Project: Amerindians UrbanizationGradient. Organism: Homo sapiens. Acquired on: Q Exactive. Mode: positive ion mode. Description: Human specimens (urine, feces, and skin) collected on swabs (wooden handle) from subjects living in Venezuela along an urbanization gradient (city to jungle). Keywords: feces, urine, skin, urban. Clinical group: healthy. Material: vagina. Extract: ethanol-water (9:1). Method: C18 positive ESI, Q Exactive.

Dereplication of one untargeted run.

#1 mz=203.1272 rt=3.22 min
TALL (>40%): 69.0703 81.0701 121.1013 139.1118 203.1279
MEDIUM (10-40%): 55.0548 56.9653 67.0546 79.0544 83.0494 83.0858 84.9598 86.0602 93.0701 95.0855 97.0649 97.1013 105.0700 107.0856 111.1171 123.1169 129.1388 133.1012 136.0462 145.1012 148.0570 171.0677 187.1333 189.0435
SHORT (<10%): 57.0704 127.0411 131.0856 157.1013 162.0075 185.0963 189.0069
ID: C10H19O4+; most likely C10H18O4 as [M+H]+. No structure assigned. Class: Fatty Acyls.
Chance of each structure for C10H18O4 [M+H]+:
- 49% Sebacic acid, O=C(O)CCCCCCCCC(=O)O
- 51% other
Peaks:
- m/z 55.0548 C4H7+
- m/z 57.0704 C4H9+
- m/z 67.0546 C5H7+
- m/z 69.0703 C5H9+
- m/z 79.0544 C6H7+
- m/z 81.0701 C6H9+
- m/z 83.0494 C5H7O+
- m/z 83.0858 C6H11+
- m/z 93.0701 C7H9+
- m/z 95.0855 C7H11+
- m/z 97.0649 C6H9O+
- m/z 97.1013 C7H13+
- m/z 105.0700 C8H9+
- m/z 107.0856 C8H11+
- m/z 111.1171 C8H15+
- m/z 123.1169 C9H15+
- m/z 131.0856 C10H11+
- m/z 139.1118 C9H15O+
- m/z 203.1279 C10H19O4+ (precursor)

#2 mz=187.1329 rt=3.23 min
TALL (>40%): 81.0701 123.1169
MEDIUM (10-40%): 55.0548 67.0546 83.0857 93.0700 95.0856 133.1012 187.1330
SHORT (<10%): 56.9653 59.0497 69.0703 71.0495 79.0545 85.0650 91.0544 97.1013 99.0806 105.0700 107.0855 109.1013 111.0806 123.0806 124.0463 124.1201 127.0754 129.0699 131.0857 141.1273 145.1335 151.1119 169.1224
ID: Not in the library, but it fragments like 3-hydroxy-8-undecenoic acid (CCC=CCCCCC(O)CC(=O)O) offset by -14.0157 = -CH2. Ion C10H19O3+, neutral C10H18O3. The scaffold is a hypothesis. Co-elutes with 1, which gives this ion as a fragment: possibly formed in the source.
Peaks:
- m/z 55.0548 C4H7+
- m/z 59.0497 C3H7O+
- m/z 67.0546 C5H7+
- m/z 69.0703 C5H9+
- m/z 71.0495 C4H7O+
- m/z 79.0545 C6H7+
- m/z 81.0701 C6H9+
- m/z 83.0857 C6H11+
- m/z 85.0650 C5H9O+
- m/z 91.0544 C7H7+
- m/z 93.0700 C7H9+
- m/z 95.0856 C7H11+
- m/z 97.1013 C7H13+
- m/z 105.0700 C8H9+
- m/z 107.0855 C8H11+
- m/z 109.1013 C8H13+
- m/z 123.1169 C9H15+
- m/z 127.0754 C7H11O2+
- m/z 141.1273 C9H17O+
- m/z 151.1119 C10H15O+
- m/z 169.1224 C10H17O2+
- m/z 187.1330 C10H19O3+ (precursor)

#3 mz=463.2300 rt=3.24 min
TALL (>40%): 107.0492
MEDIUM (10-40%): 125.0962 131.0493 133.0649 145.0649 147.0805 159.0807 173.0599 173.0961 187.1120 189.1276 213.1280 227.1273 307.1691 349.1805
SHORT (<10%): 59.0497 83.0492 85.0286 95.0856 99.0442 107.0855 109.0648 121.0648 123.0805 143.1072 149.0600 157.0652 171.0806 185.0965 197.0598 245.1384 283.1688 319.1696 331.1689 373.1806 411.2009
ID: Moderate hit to 2-[1,7-bis(4-hydroxyphenyl)heptan-3-yloxy]-6-(hydroxymethyl)oxane-3,4,5-triol, C(CCCCc1ccc(O)cc1)(CCc1ccc(O)cc1)OC1OC(CO)C(O)C(O)C1O; C25H34O8 as [M+H]+. The formula is firmer than the structure. Class: Diarylheptanoids.
Peaks:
- m/z 85.0286 C4H5O2+
- m/z 107.0492 C7H7O+
- m/z 121.0648 C8H9O+
- m/z 131.0493 C9H7O+
- m/z 133.0649 C9H9O+
- m/z 145.0649 C10H9O+
- m/z 147.0805 C10H11O+
- m/z 149.0600 C9H9O2+
- m/z 157.0652 C11H9O+
- m/z 159.0807 C11H11O+
- m/z 171.0806 C12H11O+
- m/z 173.0599 C11H9O2+
- m/z 173.0961 C12H13O+
- m/z 185.0965 C13H13O+
- m/z 187.1120 C13H15O+
- m/z 189.1276 C13H17O+
- m/z 197.0598 C13H9O2+
- m/z 213.1280 C15H17O+
- m/z 283.1688 C19H23O2+
- m/z 319.1696 C22H23O2+
- m/z 349.1805 C23H25O3+
- m/z 373.1806 C25H25O3+

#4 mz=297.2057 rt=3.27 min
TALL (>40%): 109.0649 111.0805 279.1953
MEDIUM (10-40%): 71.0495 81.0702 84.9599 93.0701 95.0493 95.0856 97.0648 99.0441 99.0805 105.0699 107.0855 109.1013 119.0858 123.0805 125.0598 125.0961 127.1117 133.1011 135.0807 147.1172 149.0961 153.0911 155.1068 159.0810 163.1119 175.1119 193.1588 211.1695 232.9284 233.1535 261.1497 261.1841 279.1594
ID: Ion formula probably C17H29O4+.
Peaks:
- m/z 71.0495 C4H7O+
- m/z 81.0702 C6H9+
- m/z 93.0701 C7H9+
- m/z 95.0493 C6H7O+
- m/z 95.0856 C7H11+
- m/z 97.0648 C6H9O+
- m/z 99.0441 C5H7O2+
- m/z 99.0805 C6H11O+
- m/z 105.0699 C8H9+
- m/z 107.0855 C8H11+
- m/z 109.0649 C7H9O+
- m/z 109.1013 C8H13+
- m/z 111.0805 C7H11O+
- m/z 119.0858 C9H11+
- m/z 125.0598 C7H9O2+
- m/z 127.1117 C8H15O+
- m/z 135.0807 C9H11O+
- m/z 147.1172 C11H15+
- m/z 149.0961 C10H13O+
- m/z 153.0911 C9H13O2+
- m/z 155.1068 C9H15O2+
- m/z 159.0810 C11H11O+
- m/z 163.1119 C11H15O+
- m/z 193.1588 C13H21O+
- m/z 211.1695 C13H23O2+
- m/z 233.1535 C15H21O2+
- m/z 261.1841 C17H25O2+
- m/z 279.1953 C17H27O3+

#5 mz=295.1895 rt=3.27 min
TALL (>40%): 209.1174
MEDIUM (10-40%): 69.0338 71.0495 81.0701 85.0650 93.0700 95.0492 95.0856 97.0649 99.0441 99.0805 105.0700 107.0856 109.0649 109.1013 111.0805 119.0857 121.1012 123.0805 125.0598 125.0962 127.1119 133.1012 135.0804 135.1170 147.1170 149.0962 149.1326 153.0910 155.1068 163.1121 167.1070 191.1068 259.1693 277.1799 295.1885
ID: Composition C17H27O4+; not identified further.
Peaks:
- m/z 69.0338 C4H5O+
- m/z 71.0495 C4H7O+
- m/z 81.0701 C6H9+
- m/z 85.0650 C5H9O+
- m/z 93.0700 C7H9+
- m/z 95.0492 C6H7O+
- m/z 95.0856 C7H11+
- m/z 97.0649 C6H9O+
- m/z 99.0441 C5H7O2+
- m/z 99.0805 C6H11O+
- m/z 105.0700 C8H9+
- m/z 107.0856 C8H11+
- m/z 109.0649 C7H9O+
- m/z 109.1013 C8H13+
- m/z 111.0805 C7H11O+
- m/z 119.0857 C9H11+
- m/z 125.0598 C7H9O2+
- m/z 127.1119 C8H15O+
- m/z 135.0804 C9H11O+
- m/z 135.1170 C10H15+
- m/z 147.1170 C11H15+
- m/z 149.0962 C10H13O+
- m/z 149.1326 C11H17+
- m/z 153.0910 C9H13O2+
- m/z 155.1068 C9H15O2+
- m/z 163.1121 C11H15O+
- m/z 167.1070 C10H15O2+
- m/z 191.1068 C12H15O2+
- m/z 209.1174 C12H17O3+
- m/z 259.1693 C17H23O2+
- m/z 277.1799 C17H25O3+
- m/z 295.1885 C17H27O4+ (precursor)

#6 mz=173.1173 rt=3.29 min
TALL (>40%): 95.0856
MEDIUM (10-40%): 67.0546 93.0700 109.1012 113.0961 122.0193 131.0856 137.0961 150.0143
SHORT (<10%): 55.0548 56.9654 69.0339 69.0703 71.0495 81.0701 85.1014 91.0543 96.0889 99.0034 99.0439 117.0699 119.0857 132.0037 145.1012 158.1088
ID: C9H17O3+; most likely C9H16O3 as [M+H]+. No structure assigned.
Peaks:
- m/z 67.0546 C5H7+
- m/z 69.0339 C4H5O+
- m/z 69.0703 C5H9+
- m/z 71.0495 C4H7O+
- m/z 81.0701 C6H9+
- m/z 85.1014 C6H13+
- m/z 91.0543 C7H7+
- m/z 93.0700 C7H9+
- m/z 95.0856 C7H11+
- m/z 109.1012 C8H13+
- m/z 113.0961 C7H13O+
- m/z 119.0857 C9H11+
- m/z 137.0961 C9H13O+

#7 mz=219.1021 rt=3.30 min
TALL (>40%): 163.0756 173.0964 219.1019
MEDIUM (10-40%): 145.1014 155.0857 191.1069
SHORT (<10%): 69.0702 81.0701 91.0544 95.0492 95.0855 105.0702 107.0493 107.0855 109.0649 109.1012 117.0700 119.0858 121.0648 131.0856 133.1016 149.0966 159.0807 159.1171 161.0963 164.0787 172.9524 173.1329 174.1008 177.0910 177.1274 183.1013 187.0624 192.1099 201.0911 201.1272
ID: Composition C13H15O3+; not identified further. Class: Phenylpropanoic acids.
Peaks:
- m/z 81.0701 C6H9+
- m/z 91.0544 C7H7+
- m/z 95.0492 C6H7O+
- m/z 95.0855 C7H11+
- m/z 105.0702 C8H9+
- m/z 107.0493 C7H7O+
- m/z 107.0855 C8H11+
- m/z 109.0649 C7H9O+
- m/z 117.0700 C9H9+
- m/z 119.0858 C9H11+
- m/z 131.0856 C10H11+
- m/z 145.1014 C11H13+
- m/z 155.0857 C12H11+
- m/z 159.0807 C11H11O+
- m/z 161.0963 C11H13O+
- m/z 163.0756 C10H11O2+
- m/z 173.0964 C12H13O+
- m/z 191.1069 C12H15O2+
- m/z 201.0911 C13H13O2+
- m/z 219.1019 C13H15O3+ (precursor)

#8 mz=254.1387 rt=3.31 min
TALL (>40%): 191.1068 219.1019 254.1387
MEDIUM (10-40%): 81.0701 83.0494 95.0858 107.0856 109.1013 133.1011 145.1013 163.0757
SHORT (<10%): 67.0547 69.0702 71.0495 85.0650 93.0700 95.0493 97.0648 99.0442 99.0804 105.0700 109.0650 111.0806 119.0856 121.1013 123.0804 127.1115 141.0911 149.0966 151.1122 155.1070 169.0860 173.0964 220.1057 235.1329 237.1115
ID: Composition C13H20NO4+; not identified further.
Peaks:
- m/z 67.0547 C5H7+
- m/z 69.0702 C5H9+
- m/z 71.0495 C4H7O+
- m/z 81.0701 C6H9+
- m/z 83.0494 C5H7O+
- m/z 85.0650 C5H9O+
- m/z 93.0700 C7H9+
- m/z 95.0493 C6H7O+
- m/z 95.0858 C7H11+
- m/z 97.0648 C6H9O+
- m/z 99.0442 C5H7O2+
- m/z 99.0804 C6H11O+
- m/z 105.0700 C8H9+
- m/z 107.0856 C8H11+
- m/z 109.0650 C7H9O+
- m/z 109.1013 C8H13+
- m/z 111.0806 C7H11O+
- m/z 119.0856 C9H11+
- m/z 127.1115 C8H15O+
- m/z 141.0911 C8H13O2+
- m/z 145.1013 C11H13+
- m/z 149.0966 C10H13O+
- m/z 151.1122 C10H15O+
- m/z 155.1070 C9H15O2+
- m/z 163.0757 C10H11O2+
- m/z 169.0860 C9H13O3+
- m/z 173.0964 C12H13O+
- m/z 191.1068 C12H15O2+
- m/z 219.1019 C13H15O3+
- m/z 237.1115 C13H17O4+
- m/z 254.1387 C13H20NO4+ (precursor)

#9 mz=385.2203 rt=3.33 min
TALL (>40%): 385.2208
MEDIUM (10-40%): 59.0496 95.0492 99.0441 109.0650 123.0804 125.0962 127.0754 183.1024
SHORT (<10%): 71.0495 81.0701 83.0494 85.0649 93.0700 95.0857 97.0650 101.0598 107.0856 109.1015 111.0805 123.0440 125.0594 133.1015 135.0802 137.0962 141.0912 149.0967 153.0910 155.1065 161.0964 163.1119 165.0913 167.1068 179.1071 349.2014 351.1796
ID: Composition C20H33O7+; not identified further. Another ion of the same compound would help confirm this.
Peaks:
- m/z 59.0496 C3H7O+
- m/z 71.0495 C4H7O+
- m/z 81.0701 C6H9+
- m/z 83.0494 C5H7O+
- m/z 85.0649 C5H9O+
- m/z 93.0700 C7H9+
- m/z 95.0492 C6H7O+
- m/z 95.0857 C7H11+
- m/z 97.0650 C6H9O+
- m/z 99.0441 C5H7O2+
- m/z 101.0598 C5H9O2+
- m/z 107.0856 C8H11+
- m/z 109.0650 C7H9O+
- m/z 109.1015 C8H13+
- m/z 111.0805 C7H11O+
- m/z 123.0440 C7H7O2+
- m/z 125.0594 C7H9O2+
- m/z 127.0754 C7H11O2+
- m/z 135.0802 C9H11O+
- m/z 137.0962 C9H13O+
- m/z 141.0912 C8H13O2+
- m/z 149.0967 C10H13O+
- m/z 153.0910 C9H13O2+
- m/z 155.1065 C9H15O2+
- m/z 161.0964 C11H13O+
- m/z 163.1119 C11H15O+
- m/z 165.0913 C10H13O2+
- m/z 167.1068 C10H15O2+
- m/z 179.1071 C11H15O2+
- m/z 183.1024 C10H15O3+
- m/z 349.2014 C20H29O5+
- m/z 351.1796 C19H27O6+
- m/z 385.2208 C20H33O7+ (precursor)

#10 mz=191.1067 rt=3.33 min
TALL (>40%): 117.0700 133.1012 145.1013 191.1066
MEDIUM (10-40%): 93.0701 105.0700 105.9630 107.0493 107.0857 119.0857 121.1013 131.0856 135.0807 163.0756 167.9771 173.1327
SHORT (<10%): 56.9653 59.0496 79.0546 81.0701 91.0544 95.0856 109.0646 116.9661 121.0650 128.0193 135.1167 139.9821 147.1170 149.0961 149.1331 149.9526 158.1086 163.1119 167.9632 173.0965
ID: Composition C12H15O2+; not identified further. May be an in-source fragment.
Peaks:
- m/z 59.0496 C3H7O+
- m/z 79.0546 C6H7+
- m/z 81.0701 C6H9+
- m/z 91.0544 C7H7+
- m/z 93.0701 C7H9+
- m/z 95.0856 C7H11+
- m/z 105.0700 C8H9+
- m/z 107.0493 C7H7O+
- m/z 107.0857 C8H11+
- m/z 109.0646 C7H9O+
- m/z 117.0700 C9H9+
- m/z 119.0857 C9H11+
- m/z 121.0650 C8H9O+
- m/z 131.0856 C10H11+
- m/z 135.0807 C9H11O+
- m/z 135.1167 C10H15+
- m/z 145.1013 C11H13+
- m/z 147.1170 C11H15+
- m/z 149.0961 C10H13O+
- m/z 163.0756 C10H11O2+
- m/z 163.1119 C11H15O+
- m/z 173.0965 C12H13O+
- m/z 191.1066 C12H15O2+ (precursor)

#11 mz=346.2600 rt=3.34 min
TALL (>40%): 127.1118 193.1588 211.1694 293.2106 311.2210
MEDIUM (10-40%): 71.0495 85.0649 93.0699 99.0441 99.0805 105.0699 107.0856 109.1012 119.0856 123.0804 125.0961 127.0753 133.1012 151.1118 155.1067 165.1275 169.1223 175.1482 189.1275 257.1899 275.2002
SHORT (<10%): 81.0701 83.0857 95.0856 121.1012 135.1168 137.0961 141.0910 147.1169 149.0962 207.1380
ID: C18H36NO5+; most likely C18H32O5 as [M+NH4]+. No structure assigned.
Peaks:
- m/z 71.0495 C4H7O+
- m/z 81.0701 C6H9+
- m/z 83.0857 C6H11+
- m/z 85.0649 C5H9O+
- m/z 93.0699 C7H9+
- m/z 95.0856 C7H11+
- m/z 99.0441 C5H7O2+
- m/z 99.0805 C6H11O+
- m/z 105.0699 C8H9+
- m/z 107.0856 C8H11+
- m/z 109.1012 C8H13+
- m/z 119.0856 C9H11+
- m/z 127.0753 C7H11O2+
- m/z 127.1118 C8H15O+
- m/z 135.1168 C10H15+
- m/z 137.0961 C9H13O+
- m/z 141.0910 C8H13O2+
- m/z 147.1169 C11H15+
- m/z 149.0962 C10H13O+
- m/z 151.1118 C10H15O+
- m/z 155.1067 C9H15O2+
- m/z 165.1275 C11H17O+
- m/z 169.1223 C10H17O2+
- m/z 175.1482 C13H19+
- m/z 189.1275 C13H17O+
- m/z 211.1694 C13H23O2+
- m/z 257.1899 C18H25O+
- m/z 275.2002 C18H27O2+
- m/z 293.2106 C18H29O3+
- m/z 311.2210 C18H31O4+

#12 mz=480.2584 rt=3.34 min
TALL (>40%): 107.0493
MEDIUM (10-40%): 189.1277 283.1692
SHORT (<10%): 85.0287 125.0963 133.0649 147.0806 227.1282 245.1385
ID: Tentative: 2-[1,7-bis(4-hydroxyphenyl)heptan-3-yloxy]-6-(hydroxymethyl)oxane-3,4,5-triol (C25H34O8, [M+NH4]+), OCC1OC(OC(CCCCc2ccc(O)cc2)CCc2ccc(O)cc2)C(O)C(O)C1O, or a close isomer. Class: Phenylpropanoids and polyketides / Diarylheptanoids.
Peaks:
- m/z 85.0287 C4H5O2+
- m/z 107.0493 C7H7O+
- m/z 133.0649 C9H9O+
- m/z 147.0806 C10H11O+
- m/z 189.1277 C13H17O+
- m/z 283.1692 C19H23O2+

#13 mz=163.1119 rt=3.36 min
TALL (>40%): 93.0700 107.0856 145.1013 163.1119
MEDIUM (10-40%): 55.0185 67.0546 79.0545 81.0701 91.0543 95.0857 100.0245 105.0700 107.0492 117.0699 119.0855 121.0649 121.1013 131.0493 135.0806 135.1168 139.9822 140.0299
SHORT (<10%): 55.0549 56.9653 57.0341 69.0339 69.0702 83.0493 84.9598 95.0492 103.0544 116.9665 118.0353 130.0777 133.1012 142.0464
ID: Composition C11H15O+; not identified further.
Peaks:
- m/z 55.0185 C3H3O+
- m/z 55.0549 C4H7+
- m/z 57.0341 C3H5O+
- m/z 67.0546 C5H7+
- m/z 69.0339 C4H5O+
- m/z 69.0702 C5H9+
- m/z 79.0545 C6H7+
- m/z 81.0701 C6H9+
- m/z 83.0493 C5H7O+
- m/z 91.0543 C7H7+
- m/z 93.0700 C7H9+
- m/z 95.0492 C6H7O+
- m/z 95.0857 C7H11+
- m/z 103.0544 C8H7+
- m/z 105.0700 C8H9+
- m/z 107.0492 C7H7O+
- m/z 107.0856 C8H11+
- m/z 117.0699 C9H9+
- m/z 119.0855 C9H11+
- m/z 121.0649 C8H9O+
- m/z 130.0777 C10H10+•
- m/z 135.0806 C9H11O+
- m/z 135.1168 C10H15+
- m/z 145.1013 C11H13+
- m/z 163.1119 C11H15O+ (precursor)

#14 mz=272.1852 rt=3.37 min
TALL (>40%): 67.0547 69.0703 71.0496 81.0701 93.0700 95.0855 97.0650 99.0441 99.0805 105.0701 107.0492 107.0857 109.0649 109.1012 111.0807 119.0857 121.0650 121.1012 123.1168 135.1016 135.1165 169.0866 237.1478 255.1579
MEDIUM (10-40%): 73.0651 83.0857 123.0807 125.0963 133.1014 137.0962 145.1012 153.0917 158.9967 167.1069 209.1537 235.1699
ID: Composition C14H26NO4+; not identified further.
Peaks:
- m/z 67.0547 C5H7+
- m/z 69.0703 C5H9+
- m/z 71.0496 C4H7O+
- m/z 73.0651 C4H9O+
- m/z 81.0701 C6H9+
- m/z 83.0857 C6H11+
- m/z 93.0700 C7H9+
- m/z 95.0855 C7H11+
- m/z 97.0650 C6H9O+
- m/z 99.0441 C5H7O2+
- m/z 99.0805 C6H11O+
- m/z 105.0701 C8H9+
- m/z 107.0492 C7H7O+
- m/z 107.0857 C8H11+
- m/z 109.0649 C7H9O+
- m/z 109.1012 C8H13+
- m/z 111.0807 C7H11O+
- m/z 119.0857 C9H11+
- m/z 121.0650 C8H9O+
- m/z 123.1168 C9H15+
- m/z 135.1016 C6H15O3+
- m/z 135.1165 C10H15+
- m/z 137.0962 C9H13O+
- m/z 145.1012 C11H13+
- m/z 153.0917 C9H13O2+
- m/z 167.1069 C10H15O2+
- m/z 169.0866 C9H13O3+
- m/z 209.1537 C13H21O2+
- m/z 237.1478 C14H21O3+

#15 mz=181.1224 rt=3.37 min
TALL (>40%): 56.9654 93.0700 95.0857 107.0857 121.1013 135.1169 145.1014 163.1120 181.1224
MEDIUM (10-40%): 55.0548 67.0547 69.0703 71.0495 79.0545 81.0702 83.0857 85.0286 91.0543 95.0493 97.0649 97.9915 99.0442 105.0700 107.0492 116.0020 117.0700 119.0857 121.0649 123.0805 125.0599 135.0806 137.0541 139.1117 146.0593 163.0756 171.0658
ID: Composition C11H17O2+; not identified further.
Peaks:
- m/z 55.0548 C4H7+
- m/z 67.0547 C5H7+
- m/z 69.0703 C5H9+
- m/z 71.0495 C4H7O+
- m/z 79.0545 C6H7+
- m/z 81.0702 C6H9+
- m/z 83.0857 C6H11+
- m/z 85.0286 C4H5O2+
- m/z 91.0543 C7H7+
- m/z 93.0700 C7H9+
- m/z 95.0493 C6H7O+
- m/z 95.0857 C7H11+
- m/z 97.0649 C6H9O+
- m/z 99.0442 C5H7O2+
- m/z 105.0700 C8H9+
- m/z 107.0492 C7H7O+
- m/z 107.0857 C8H11+
- m/z 117.0700 C9H9+
- m/z 119.0857 C9H11+
- m/z 121.0649 C8H9O+
- m/z 125.0599 C7H9O2+
- m/z 135.0806 C9H11O+
- m/z 135.1169 C10H15+
- m/z 139.1117 C9H15O+
- m/z 145.1014 C11H13+
- m/z 163.1120 C11H15O+
- m/z 181.1224 C11H17O2+ (precursor)

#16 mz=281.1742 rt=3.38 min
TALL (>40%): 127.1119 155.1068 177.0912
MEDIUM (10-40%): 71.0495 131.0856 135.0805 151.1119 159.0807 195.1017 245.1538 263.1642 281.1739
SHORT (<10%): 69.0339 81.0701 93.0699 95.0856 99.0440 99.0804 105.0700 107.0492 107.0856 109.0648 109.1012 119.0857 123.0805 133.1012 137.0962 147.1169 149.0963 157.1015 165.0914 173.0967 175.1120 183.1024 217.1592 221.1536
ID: Composition C16H25O4+; not identified further.
Peaks:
- m/z 69.0339 C4H5O+
- m/z 71.0495 C4H7O+
- m/z 81.0701 C6H9+
- m/z 93.0699 C7H9+
- m/z 95.0856 C7H11+
- m/z 99.0440 C5H7O2+
- m/z 99.0804 C6H11O+
- m/z 105.0700 C8H9+
- m/z 107.0492 C7H7O+
- m/z 107.0856 C8H11+
- m/z 109.0648 C7H9O+
- m/z 109.1012 C8H13+
- m/z 119.0857 C9H11+
- m/z 127.1119 C8H15O+
- m/z 131.0856 C10H11+
- m/z 135.0805 C9H11O+
- m/z 137.0962 C9H13O+
- m/z 147.1169 C11H15+
- m/z 149.0963 C10H13O+
- m/z 151.1119 C10H15O+
- m/z 155.1068 C9H15O2+
- m/z 165.0914 C10H13O2+
- m/z 175.1120 C12H15O+
- m/z 177.0912 C11H13O2+
- m/z 183.1024 C10H15O3+
- m/z 195.1017 C11H15O3+
- m/z 217.1592 C15H21O+
- m/z 221.1536 C14H21O2+
- m/z 245.1538 C16H21O2+
- m/z 263.1642 C16H23O3+
- m/z 281.1739 C16H25O4+ (precursor)

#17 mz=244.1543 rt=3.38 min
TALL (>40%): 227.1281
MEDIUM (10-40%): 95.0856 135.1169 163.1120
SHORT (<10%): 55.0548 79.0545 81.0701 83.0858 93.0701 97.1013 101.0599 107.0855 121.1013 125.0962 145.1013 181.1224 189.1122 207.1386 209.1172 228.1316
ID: Composition C12H22NO4+; not identified further.
Peaks:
- m/z 81.0701 C6H9+
- m/z 83.0858 C6H11+
- m/z 93.0701 C7H9+
- m/z 95.0856 C7H11+
- m/z 97.1013 C7H13+
- m/z 101.0599 C5H9O2+
- m/z 107.0855 C8H11+
- m/z 135.1169 C10H15+
- m/z 145.1013 C11H13+
- m/z 163.1120 C11H15O+
- m/z 181.1224 C11H17O2+
- m/z 209.1172 C12H17O3+
- m/z 227.1281 C12H19O4+

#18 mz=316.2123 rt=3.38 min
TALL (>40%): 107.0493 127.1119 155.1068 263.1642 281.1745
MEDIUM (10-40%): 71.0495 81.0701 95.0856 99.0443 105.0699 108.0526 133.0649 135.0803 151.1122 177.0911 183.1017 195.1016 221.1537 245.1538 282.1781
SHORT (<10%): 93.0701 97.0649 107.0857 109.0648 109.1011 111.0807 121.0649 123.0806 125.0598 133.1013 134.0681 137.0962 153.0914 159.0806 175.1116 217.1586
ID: C16H30NO5+; most likely C16H26O5 as [M+NH4]+. No structure assigned.
Peaks:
- m/z 71.0495 C4H7O+
- m/z 81.0701 C6H9+
- m/z 93.0701 C7H9+
- m/z 95.0856 C7H11+
- m/z 97.0649 C6H9O+
- m/z 99.0443 C5H7O2+
- m/z 105.0699 C8H9+
- m/z 107.0493 C7H7O+
- m/z 107.0857 C8H11+
- m/z 109.0648 C7H9O+
- m/z 109.1011 C8H13+
- m/z 111.0807 C7H11O+
- m/z 121.0649 C8H9O+
- m/z 125.0598 C7H9O2+
- m/z 127.1119 C8H15O+
- m/z 133.0649 C9H9O+
- m/z 135.0803 C9H11O+
- m/z 137.0962 C9H13O+
- m/z 151.1122 C10H15O+
- m/z 153.0914 C9H13O2+
- m/z 155.1068 C9H15O2+
- m/z 159.0806 C11H11O+
- m/z 183.1017 C10H15O3+
- m/z 217.1586 C15H21O+
- m/z 221.1537 C14H21O2+
- m/z 245.1538 C16H21O2+
- m/z 263.1642 C16H23O3+
- m/z 281.1745 C16H25O4+
